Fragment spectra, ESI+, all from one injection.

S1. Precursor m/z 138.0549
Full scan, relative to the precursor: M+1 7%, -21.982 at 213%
pic 138.0548 intensité 100 "C7H8NO2+ precursor", pic 94.0652 intensité 16 "C6H8N+ (CO2 lost)", pic 110.0601 intensité 15 "C6H8NO+ (CO lost)", pic 109.0522 intensité 8 "C6H7NO+•"
Call: Composition C7H8NO2+; not identified further. Estimated probability 1.00. tR 7.4 min. Collision energy 57.

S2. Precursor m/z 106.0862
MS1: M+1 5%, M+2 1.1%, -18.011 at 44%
pic 88.0757 intensité 100 "C4H10NO+ (H2O lost)", pic 70.0652 intensité 81 "C4H8N+ (2 H2O lost)", pic 106.0863 intensité 77 "C4H12NO2+ precursor"
Call: Likely formula C4H11NO2 ([M+H]+, ion C4H12NO2+). Estimated probability 0.91. tR 7.5 min. Collision energy 57.
Possible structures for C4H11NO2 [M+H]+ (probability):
  Diethanolamine, OCCNCCO, p=7%
  1-[hydroxy(methyl)amino]propan-2-ol, CC(O)CN(C)O, p=7%
  1-aminobutane-1,3-diol, CC(O)CC(N)O, p=5%
  1-(methylamino)propane-2,2-diol, CNCC(C)(O)O, p=4%
  2-(methylamino)propane-1,1-diol, CNC(C)C(O)O, p=3%
  not listed, p=74%

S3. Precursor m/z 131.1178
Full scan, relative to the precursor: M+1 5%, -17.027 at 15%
pic 131.1178 intensité 100 "C6H15N2O+ precursor", pic 88.0757 intensité 17 "C4H10NO+ (C2H5N lost)", pic 70.0652 intensité 8 "C4H8N+ (C2H7NO lost)", pic 84.0809 intensité 5 "C5H10N+ (CH5NO lost)", pic 56.0498 intensité 4 "C3H6N+ (C3H9NO lost)", pic 129.1021 intensité 3, pic 113.1071 intensité 3 "C6H13N2+ (H2O lost)", pic 87.0915 intensité 2, pic 84.0683 intensité 2, pic 58.0653 intensité 2 "C3H8N+ (C3H7NO lost)", pic 85.0761 intensité 2, pic 102.1391 intensité 1, pic 76.9284 intensité 1
Call: Formula C6H14N2O, ion [M+H]+. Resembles 1-Piperazineethanol (OCCN1CCNCC1) but not peak for peak; possibly an isomer. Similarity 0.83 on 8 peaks. tR 7.5 min. Collision energy 57.

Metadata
Instrument: Thermo Q Exactive HF hybrid Orbitrap
Sample: run type: blank
Title: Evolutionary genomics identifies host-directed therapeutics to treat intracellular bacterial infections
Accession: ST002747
